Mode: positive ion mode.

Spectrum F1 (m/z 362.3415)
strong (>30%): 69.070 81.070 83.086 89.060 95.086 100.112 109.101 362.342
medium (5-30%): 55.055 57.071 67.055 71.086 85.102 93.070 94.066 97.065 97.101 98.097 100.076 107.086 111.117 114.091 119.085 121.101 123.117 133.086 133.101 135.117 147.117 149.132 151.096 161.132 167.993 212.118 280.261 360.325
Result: Composition C24H44NO+; not identified further. Elutes at 3563 s.
Assigned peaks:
55.055: C4H7+
57.071: C4H9+
67.055: C5H7+
69.070: C5H9+
71.086: C5H11+
81.070: C6H9+
83.086: C6H11+
85.102: C6H13+
93.070: C7H9+
94.066: C6H8N+
95.086: C7H11+
97.065: C6H9O+
97.101: C7H13+
98.097: C6H12N+
100.076: C5H10NO+
100.112: C6H14N+
107.086: C8H11+
109.101: C8H13+
111.117: C8H15+
114.091: C6H12NO+
119.085: C9H11+
121.101: C9H13+
123.117: C9H15+
133.101: C10H13+
135.117: C10H15+
147.117: C11H15+
149.132: C11H17+
161.132: C12H17+
362.342: C24H44NO+ (precursor)

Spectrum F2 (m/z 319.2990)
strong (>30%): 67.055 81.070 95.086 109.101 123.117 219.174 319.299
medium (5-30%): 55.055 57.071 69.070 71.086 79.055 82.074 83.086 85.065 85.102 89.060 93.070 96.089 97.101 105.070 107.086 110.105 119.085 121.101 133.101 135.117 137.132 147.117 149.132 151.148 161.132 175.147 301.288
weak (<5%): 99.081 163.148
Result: Composition C22H39O+; not identified further. Elutes at 3608 s.
Assigned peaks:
55.055: C4H7+
57.071: C4H9+
67.055: C5H7+
69.070: C5H9+
71.086: C5H11+
79.055: C6H7+
81.070: C6H9+
83.086: C6H11+
85.065: C5H9O+
85.102: C6H13+
93.070: C7H9+
95.086: C7H11+
97.101: C7H13+
99.081: C6H11O+
105.070: C8H9+
107.086: C8H11+
109.101: C8H13+
119.085: C9H11+
121.101: C9H13+ (C13H26O lost)
123.117: C9H15+ (C13H24O lost)
133.101: C10H13+ (C12H26O lost)
135.117: C10H15+ (C12H24O lost)
137.132: C10H17+ (C12H22O lost)
147.117: C11H15+ (C11H24O lost)
149.132: C11H17+ (C11H22O lost)
151.148: C11H19+ (C11H20O lost)
161.132: C12H17+ (C10H22O lost)
163.148: C12H19+ (C10H20O lost)
175.147: C13H19+ (C9H20O lost)
219.174: C15H23O+ (C7H16 lost)
319.299: C22H39O+ (precursor)

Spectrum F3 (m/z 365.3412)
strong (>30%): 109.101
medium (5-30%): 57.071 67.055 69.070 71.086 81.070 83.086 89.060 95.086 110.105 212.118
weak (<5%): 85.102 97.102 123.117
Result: Composition C24H45O2+; not identified further. Likely class: Fatty Acyls. Elutes at 3617 s.
Assigned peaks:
57.071: C4H9+
67.055: C5H7+
69.070: C5H9+
71.086: C5H11+
81.070: C6H9+
83.086: C6H11+
85.102: C6H13+
95.086: C7H11+
109.101: C8H13+

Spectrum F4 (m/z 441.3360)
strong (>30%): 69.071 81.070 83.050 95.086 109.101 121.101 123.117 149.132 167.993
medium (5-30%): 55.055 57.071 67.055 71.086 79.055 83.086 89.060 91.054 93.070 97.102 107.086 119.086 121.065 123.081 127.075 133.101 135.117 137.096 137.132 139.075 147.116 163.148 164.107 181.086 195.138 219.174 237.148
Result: Composition C29H45O3+; not identified further. Elutes at 3613 s.
Assigned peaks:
55.055: C4H7+
57.071: C4H9+
67.055: C5H7+
69.071: C5H9+
71.086: C5H11+
79.055: C6H7+
81.070: C6H9+
83.050: C5H7O+
83.086: C6H11+
91.054: C7H7+
93.070: C7H9+
95.086: C7H11+
97.102: C7H13+
107.086: C8H11+
109.101: C8H13+
119.086: C9H11+
121.065: C8H9O+
121.101: C9H13+
123.081: C8H11O+
123.117: C9H15+
127.075: C7H11O2+
133.101: C10H13+
135.117: C10H15+
137.096: C9H13O+
137.132: C10H17+
139.075: C8H11O2+
147.116: C11H15+
149.132: C11H17+
163.148: C12H19+
181.086: C10H13O3+
195.138: C12H19O2+
219.174: C15H23O+

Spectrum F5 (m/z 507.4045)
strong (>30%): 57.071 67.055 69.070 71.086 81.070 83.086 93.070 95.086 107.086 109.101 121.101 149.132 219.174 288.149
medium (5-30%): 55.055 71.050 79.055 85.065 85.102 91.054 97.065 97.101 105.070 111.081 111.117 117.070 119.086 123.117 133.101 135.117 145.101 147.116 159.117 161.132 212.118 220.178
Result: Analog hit: Panaxatriol | CC1(C)CCCC(C)(C2CCC3(C)C2C(O)CC2C4(C)CCC(O)C(C)(C)C4C(O)CC23C)O1 | [M+H]+ | delta +30.0106 | +CH2O. That gives C31H54O5 ([M+H]+). Treat the relationship as a lead only. Elutes at 3542 s.
Assigned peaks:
55.055: C4H7+
57.071: C4H9+
67.055: C5H7+
69.070: C5H9+
79.055: C6H7+
81.070: C6H9+
83.086: C6H11+
85.065: C5H9O+
91.054: C7H7+
93.070: C7H9+
95.086: C7H11+
97.065: C6H9O+
105.070: C8H9+
107.086: C8H11+
109.101: C8H13+
111.081: C7H11O+
117.070: C9H9+
119.086: C9H11+
121.101: C9H13+
123.117: C9H15+
133.101: C10H13+
135.117: C10H15+
145.101: C11H13+
147.116: C11H15+
149.132: C11H17+
159.117: C12H15+
161.132: C12H17+
219.174: C15H23O+

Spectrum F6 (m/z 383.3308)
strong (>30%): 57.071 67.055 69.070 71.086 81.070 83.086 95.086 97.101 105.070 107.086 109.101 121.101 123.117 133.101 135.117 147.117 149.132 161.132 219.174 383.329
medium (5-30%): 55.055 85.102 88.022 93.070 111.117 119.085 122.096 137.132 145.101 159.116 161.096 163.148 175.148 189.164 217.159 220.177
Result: Composition C27H43O+; not identified further. Elutes at 3542 s.
Assigned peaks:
55.055: C4H7+
57.071: C4H9+
67.055: C5H7+
69.070: C5H9+
71.086: C5H11+
81.070: C6H9+
83.086: C6H11+
85.102: C6H13+
93.070: C7H9+
95.086: C7H11+
97.101: C7H13+
105.070: C8H9+
107.086: C8H11+
109.101: C8H13+
111.117: C8H15+
119.085: C9H11+
121.101: C9H13+
123.117: C9H15+
133.101: C10H13+
135.117: C10H15+
137.132: C10H17+
145.101: C11H13+
147.117: C11H15+
149.132: C11H17+
159.116: C12H15+
161.096: C11H13O+
161.132: C12H17+
163.148: C12H19+
175.148: C13H19+
189.164: C14H21+ (C13H22O lost)
217.159: C15H21O+ (C12H22 lost)
219.174: C15H23O+ (C12H20 lost)
383.329: C27H43O+ (precursor)

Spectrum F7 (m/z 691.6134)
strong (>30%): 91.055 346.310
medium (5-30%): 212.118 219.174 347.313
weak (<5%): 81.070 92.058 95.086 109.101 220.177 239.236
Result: Unknown. Elutes at 3602 s.

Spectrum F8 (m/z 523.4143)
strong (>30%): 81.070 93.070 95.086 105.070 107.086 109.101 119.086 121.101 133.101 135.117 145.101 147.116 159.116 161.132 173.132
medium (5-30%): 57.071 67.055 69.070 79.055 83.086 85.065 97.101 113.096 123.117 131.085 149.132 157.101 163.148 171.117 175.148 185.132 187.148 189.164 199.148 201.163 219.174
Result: Precursor ion composition C35H55O3+; no structure assigned. Elutes at 3630 s.
Assigned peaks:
57.071: C4H9+
67.055: C5H7+
69.070: C5H9+
79.055: C6H7+
81.070: C6H9+
83.086: C6H11+
85.065: C5H9O+
93.070: C7H9+
95.086: C7H11+
97.101: C7H13+
105.070: C8H9+
107.086: C8H11+
109.101: C8H13+
113.096: C7H13O+
119.086: C9H11+
121.101: C9H13+
123.117: C9H15+
131.085: C10H11+
133.101: C10H13+
135.117: C10H15+
145.101: C11H13+
147.116: C11H15+
149.132: C11H17+
157.101: C12H13+
159.116: C12H15+
161.132: C12H17+
163.148: C12H19+
171.117: C13H15+
173.132: C13H17+
175.148: C13H19+
185.132: C14H17+
187.148: C14H19+
189.164: C14H21+
199.148: C15H19+
201.163: C15H21+
219.174: C15H23O+

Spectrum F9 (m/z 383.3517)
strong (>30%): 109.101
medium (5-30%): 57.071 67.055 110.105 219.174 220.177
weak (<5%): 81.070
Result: Likely formula C24H46O3 ([M+H]+, ion C24H47O3+). Elutes at 3618 s.
Assigned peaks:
57.071: C4H9+
67.055: C5H7+
81.070: C6H9+
109.101: C8H13+

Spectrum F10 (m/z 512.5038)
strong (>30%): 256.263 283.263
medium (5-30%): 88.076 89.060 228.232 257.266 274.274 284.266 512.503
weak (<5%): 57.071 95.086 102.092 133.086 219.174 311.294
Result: Composition C32H66NO3+; not identified further. Elutes at 3557 s.
Assigned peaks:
88.076: C4H10NO+
102.092: C5H12NO+
228.232: C14H30NO+
256.263: C16H34NO+
274.274: C16H36NO2+
283.263: C18H35O2+
311.294: C20H39O2+
512.503: C32H66NO3+ (precursor)

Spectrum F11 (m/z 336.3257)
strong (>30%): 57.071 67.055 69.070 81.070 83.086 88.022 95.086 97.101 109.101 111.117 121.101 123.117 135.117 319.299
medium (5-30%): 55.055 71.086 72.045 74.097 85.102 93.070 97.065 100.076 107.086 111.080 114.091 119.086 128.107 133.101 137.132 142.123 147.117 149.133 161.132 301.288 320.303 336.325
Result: Likely formula C22H41NO ([M+H]+, ion C22H42NO+). Elutes at 3634 s.
Assigned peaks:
55.055: C4H7+
57.071: C4H9+
67.055: C5H7+
69.070: C5H9+
71.086: C5H11+
72.045: C3H6NO+
74.097: C4H12N+
81.070: C6H9+
83.086: C6H11+
85.102: C6H13+
93.070: C7H9+
95.086: C7H11+
97.065: C6H9O+
97.101: C7H13+
100.076: C5H10NO+
107.086: C8H11+
109.101: C8H13+
111.080: C7H11O+
111.117: C8H15+
114.091: C6H12NO+
119.086: C9H11+
121.101: C9H13+
123.117: C9H15+
128.107: C7H14NO+
133.101: C10H13+
135.117: C10H15+
137.132: C10H17+ (C12H25NO lost)
142.123: C8H16NO+ (C14H26 lost)
147.117: C11H15+ (C11H27NO lost)
149.133: C11H17+ (C11H25NO lost)
161.132: C12H17+ (C10H25NO lost)
301.288: C22H37+ (H2O + NH3 lost)
319.299: C22H39O+ (NH3 lost)
336.325: C22H42NO+ (precursor)

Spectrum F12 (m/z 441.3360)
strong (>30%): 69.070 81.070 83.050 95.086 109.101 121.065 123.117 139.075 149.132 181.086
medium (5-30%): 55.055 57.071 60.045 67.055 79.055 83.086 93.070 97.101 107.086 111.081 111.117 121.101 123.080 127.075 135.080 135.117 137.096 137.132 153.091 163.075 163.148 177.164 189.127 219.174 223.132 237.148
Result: Composition C29H45O3+; not identified further. Elutes at 3592 s.
Assigned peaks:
55.055: C4H7+
57.071: C4H9+
67.055: C5H7+
69.070: C5H9+
79.055: C6H7+
81.070: C6H9+
83.050: C5H7O+
83.086: C6H11+
93.070: C7H9+
95.086: C7H11+
97.101: C7H13+
107.086: C8H11+
109.101: C8H13+
111.081: C7H11O+
111.117: C8H15+
121.065: C8H9O+
121.101: C9H13+
123.080: C8H11O+
123.117: C9H15+
127.075: C7H11O2+
135.080: C9H11O+
135.117: C10H15+
137.096: C9H13O+
137.132: C10H17+
139.075: C8H11O2+
149.132: C11H17+
153.091: C9H13O2+
163.075: C10H11O2+
163.148: C12H19+
177.164: C13H21+
181.086: C10H13O3+
189.127: C13H17O+
219.174: C15H23O+
223.132: C13H19O3+
237.148: C14H21O3+

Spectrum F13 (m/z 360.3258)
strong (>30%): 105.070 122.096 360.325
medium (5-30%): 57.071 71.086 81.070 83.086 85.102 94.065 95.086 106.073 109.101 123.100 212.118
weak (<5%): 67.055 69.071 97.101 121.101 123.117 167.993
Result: Likely formula C24H41NO ([M+H]+, ion C24H42NO+). Likely class: Fatty Acyls. Elutes at 3634 s.
Assigned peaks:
57.071: C4H9+
69.071: C5H9+
71.086: C5H11+
81.070: C6H9+
83.086: C6H11+
85.102: C6H13+
94.065: C6H8N+
95.086: C7H11+
105.070: C8H9+
109.101: C8H13+
122.096: C8H12N+
360.325: C24H42NO+ (precursor)
Candidates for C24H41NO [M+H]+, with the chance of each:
C16 0 N-Acyl 2-phenylethylamine, CCCCCCCCCCCCCCCC(=O)NCCc1ccccc1 30%
something else 70%

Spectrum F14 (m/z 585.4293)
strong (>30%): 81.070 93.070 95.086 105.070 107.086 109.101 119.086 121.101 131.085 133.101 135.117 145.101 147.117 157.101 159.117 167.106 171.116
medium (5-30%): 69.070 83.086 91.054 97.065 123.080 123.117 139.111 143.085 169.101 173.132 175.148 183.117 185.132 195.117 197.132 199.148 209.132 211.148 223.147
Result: Tentative: Antheraxanthin (C40H56O3, [M+H]+), CC(C=CC=C(C)C=CC1=C(C)CC(O)CC1(C)C)=CC=CC=C(C)C=CC=C(C)C=CC12OC1(C)CC(O)CC2(C)C, or a close isomer. Elutes at 3630 s.
Assigned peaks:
93.070: C7H9+
95.086: C7H11+
105.070: C8H9+
107.086: C8H11+
109.101: C8H13+
119.086: C9H11+
121.101: C9H13+
123.080: C8H11O+
131.085: C10H11+
133.101: C10H13+
135.117: C10H15+
143.085: C11H11+
145.101: C11H13+
147.117: C11H15+
157.101: C12H13+
159.117: C12H15+
169.101: C13H13+
171.116: C13H15+
173.132: C13H17+
175.148: C13H19+
183.117: C14H15+
185.132: C14H17+
195.117: C15H15+
197.132: C15H17+
199.148: C15H19+
209.132: C16H17+
211.148: C16H19+

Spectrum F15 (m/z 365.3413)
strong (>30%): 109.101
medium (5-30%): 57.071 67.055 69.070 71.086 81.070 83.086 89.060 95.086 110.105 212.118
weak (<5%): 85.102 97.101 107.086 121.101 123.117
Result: Composition C24H45O2+; not identified further. Elutes at 3587 s.
Assigned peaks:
57.071: C4H9+
67.055: C5H7+
69.070: C5H9+
71.086: C5H11+
81.070: C6H9+
83.086: C6H11+
95.086: C7H11+
97.101: C7H13+
109.101: C8H13+

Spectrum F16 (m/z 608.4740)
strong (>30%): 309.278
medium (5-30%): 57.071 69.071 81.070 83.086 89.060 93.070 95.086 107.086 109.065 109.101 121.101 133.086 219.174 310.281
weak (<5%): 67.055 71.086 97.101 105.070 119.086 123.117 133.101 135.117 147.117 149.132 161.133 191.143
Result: Likely formula C32H62O9 ([M+NH4]+, ion C32H66NO9+). Likely class: Fatty Acyls. Elutes at 3553 s.
Assigned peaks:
57.071: C4H9+
67.055: C5H7+
69.071: C5H9+
81.070: C6H9+
83.086: C6H11+
93.070: C7H9+
95.086: C7H11+
97.101: C7H13+
107.086: C8H11+
109.065: C7H9O+
109.101: C8H13+
121.101: C9H13+
133.101: C10H13+
135.117: C10H15+
219.174: C15H23O+
309.278: C20H37O2+
Candidates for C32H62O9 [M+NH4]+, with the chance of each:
CCCCCCCCC=CCCCCCCCC(=O)OCCOCCOCCOCCOCCOCCOCCO (in silico) 17%
something else 83%

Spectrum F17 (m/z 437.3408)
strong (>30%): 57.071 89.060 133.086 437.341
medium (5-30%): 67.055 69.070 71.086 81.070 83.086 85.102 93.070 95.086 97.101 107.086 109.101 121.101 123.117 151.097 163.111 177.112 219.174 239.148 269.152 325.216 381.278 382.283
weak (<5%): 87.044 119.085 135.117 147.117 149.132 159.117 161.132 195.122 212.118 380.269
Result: Composition C30H45O2+; not identified further. Elutes at 3599 s.
Assigned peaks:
57.071: C4H9+
67.055: C5H7+
69.070: C5H9+
71.086: C5H11+
81.070: C6H9+
83.086: C6H11+
85.102: C6H13+
93.070: C7H9+
95.086: C7H11+
97.101: C7H13+
107.086: C8H11+
109.101: C8H13+
119.085: C9H11+
121.101: C9H13+
123.117: C9H15+
135.117: C10H15+
147.117: C11H15+
149.132: C11H17+
161.132: C12H17+
163.111: C11H15O+
219.174: C15H23O+
325.216: C22H29O2+ (C8H16 lost)
437.341: C30H45O2+ (precursor)

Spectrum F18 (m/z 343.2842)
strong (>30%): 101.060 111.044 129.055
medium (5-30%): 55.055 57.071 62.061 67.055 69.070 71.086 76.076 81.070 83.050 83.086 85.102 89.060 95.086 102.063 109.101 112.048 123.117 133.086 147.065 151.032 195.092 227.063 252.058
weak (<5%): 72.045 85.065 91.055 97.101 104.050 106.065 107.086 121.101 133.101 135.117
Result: Likely formula C20H38O4 ([M+H]+, ion C20H39O4+). Elutes at 3556 s.
Assigned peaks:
55.055: C4H7+
57.071: C4H9+
67.055: C5H7+
69.070: C5H9+
71.086: C5H11+
81.070: C6H9+
83.050: C5H7O+
83.086: C6H11+
85.102: C6H13+
91.055: C7H7+
95.086: C7H11+
101.060: C5H9O2+
107.086: C8H11+
109.101: C8H13+
111.044: C6H7O2+
121.101: C9H13+
123.117: C9H15+
129.055: C6H9O3+
133.101: C10H13+
147.065: C6H11O4+ (C14H28 lost)

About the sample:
Organism: Nelumbo nucifera
Instrument: Q Exactive
Study design: Lotus leaf (Nelumbinis Folium) was analysed by LC-MS/MS for a GNPS molecular networking workshop.
Run details: method: Q Exactive; material: leaf
Dataset: Workshop molecular network
MassIVE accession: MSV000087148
